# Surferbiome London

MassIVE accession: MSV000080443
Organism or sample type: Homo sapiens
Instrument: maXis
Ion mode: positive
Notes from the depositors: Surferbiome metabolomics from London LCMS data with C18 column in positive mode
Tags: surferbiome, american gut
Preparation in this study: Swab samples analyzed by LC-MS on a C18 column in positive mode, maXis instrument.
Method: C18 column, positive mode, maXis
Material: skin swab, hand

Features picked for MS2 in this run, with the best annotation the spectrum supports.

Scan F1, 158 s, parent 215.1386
172.133 / 999 <C9H18NO2+ (HNCO lost)>, 154.121 / 581 <C9H16NO+ (CH3NO2 lost)>, 137.095 / 250 <C9H13O+ (CH6N2O2 lost)>, 173.135 / 213, 155.126 / 157, 215.138 / 145 <C10H19N2O3+ (precursor)>, 109.101 / 140 <C8H13+ (C2H6N2O3 lost)>, 197.127 / 123 <C10H17N2O2+ (H2O lost)>, 204.082 / 87, 180.099 / 86, 138.098 / 79, 112.119 / 70, 179.106 / 68, 85.027 / 56, 206.080 / 56, 135.113 / 56 <C5H15N2O2+ (C5H4O lost)>, 137.126 / 56, 164.087 / 56
Annotation: Likely formula C10H18N2O3 ([M+H]+, ion C10H19N2O3+).
Chance of each structure for C10H18N2O3 [M+H]+: Dethiobiotin, CC1NC(=O)NC1CCCCCC(=O)O (0.37); 2-[1-[(carbamoylamino)methyl]cyclohexyl]acetic acid, NC(=O)NCC1(CC(=O)O)CCCCC1 (0.16); not listed (0.47)

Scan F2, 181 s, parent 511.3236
267.157 / 999, 181.048 / 275 <C9H9O4+>, 268.159 / 164, 151.037 / 66, 343.099 / 47
Annotation: Composition C26H48NaO8+; not identified further.

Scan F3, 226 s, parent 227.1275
149.059 / 999 <C9H9O2+ (C3H10O2 lost)>, 227.127 / 767 <C12H19O4+ (precursor)>, 211.096 / 360 <C11H15O4+ (CH4 lost)>, 105.032 / 296 <C7H5O+ (C5H14O3 lost)>, 209.116 / 179 <C12H17O3+ (H2O lost)>, 163.110 / 156, 109.101 / 131 <C8H13+ (C4H6O4 lost)>, 135.083 / 130, 153.089 / 116, 209.150 / 115, 173.133 / 108, 217.089 / 104, 145.099 / 102, 139.074 / 93 <C8H11O2+ (C4H8O2 lost)>, 135.117 / 91 <C10H15+ (C2H4O4 lost)>, 172.154 / 88, 87.046 / 82, 123.120 / 77
Annotation: Composition C12H19O4+; not identified further.

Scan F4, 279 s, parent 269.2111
251.200 / 999 <C16H27O2+ (H2O lost)>, 269.210 / 487 <C16H29O3+ (precursor)>, 233.189 / 255 <C16H25O+ (2 H2O lost)>, 135.115 / 229 <C10H15+ (C6H14O3 lost)>, 109.100 / 209 <C8H13+ (C8H16O3 lost)>, 252.204 / 186, 93.067 / 164, 251.164 / 158, 99.079 / 151, 161.131 / 146, 147.115 / 139 <C11H15+ (C5H14O3 lost)>, 121.099 / 120, 149.029 / 120, 185.144 / 99, 135.830 / 88, 211.092 / 88, 223.208 / 88, 215.177 / 87
Annotation: Composition C16H29O3+; not identified further.
Chance of each structure for C16H28O3 [M+H]+: 2-heptyl-6-hydroxy-2,3,6,7,8,9-hexahydrooxecin-10-one, CCCCCCCC1CC=CC(O)CCCC(=O)O1 (0.13); not listed (0.87)

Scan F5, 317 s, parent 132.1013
132.101 / 999 <C6H14NO2+ (precursor)>, 86.096 / 623 <C5H12N+ (CH2O2 lost)>, 87.096 / 98, 103.037 / 83, 113.960 / 66, 129.025 / 39
Annotation: Likely formula C6H13NO2 ([M+H]+, ion C6H14NO2+). Class: Carboxylic acids and derivatives.
Chance of each structure for C6H13NO2 [M+H]+: Leucine, CC(C)CC(N)C(=O)O (0.46); Isoleucine, CCC(C)C(N)C(=O)O (0.07); not listed (0.47)

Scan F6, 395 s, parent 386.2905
148.060 / 999 <C5H10NO4+>, 130.049 / 745 <C5H8NO3+>, 386.291 / 458 <C21H40NO5+ (precursor)>, 102.054 / 105 <C4H8NO2+>, 324.326 / 74, 84.043 / 71, 239.236 / 71 <C16H31O+ (C5H9NO4 lost)>, 368.278 / 56, 149.062 / 49, 131.051 / 47
Annotation: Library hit: C(CC(=O)O)C(NC(=O)CCCCCCCCCCCCCCC)C(=O)O; C21H39NO5; [M+H]+. Chain, branch and double-bond positions are not determined.

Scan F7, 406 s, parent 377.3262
377.327 / 999 <C21H45O5+ (precursor)>, 195.123 / 593 <C8H19O5+ (C13H26 lost)>, 133.085 / 253, 89.059 / 242, 177.110 / 116, 127.147 / 103 <C9H19+>, 85.101 / 82 <C6H13+>, 113.130 / 80, 363.310 / 62 <C20H43O5+ (CH2 lost)>, 163.094 / 62, 99.115 / 60 <C7H15+>, 209.100 / 53, 107.070 / 51 <C4H11O3+>, 151.095 / 45, 271.262 / 44 <C17H35O2+ (C4H10O3 lost)>, 196.127 / 44, 147.100 / 43, 183.210 / 41 <C13H27+ (C8H18O5 lost)>
Annotation: Likely formula C21H44O5 ([M+H]+, ion C21H45O5+).
Chance of each structure for C21H44O5 [M+H]+: 2-[2-[2-(2-tridecoxyethoxy)ethoxy]ethoxy]ethanol, CCCCCCCCCCCCCOCCOCCOCCOCCO (0.43); 2-[2-[2-[2-(11-methyldodecoxy)ethoxy]ethoxy]ethoxy]ethanol, CC(C)CCCCCCCCCCOCCOCCOCCOCCO (0.05); not listed (0.52)
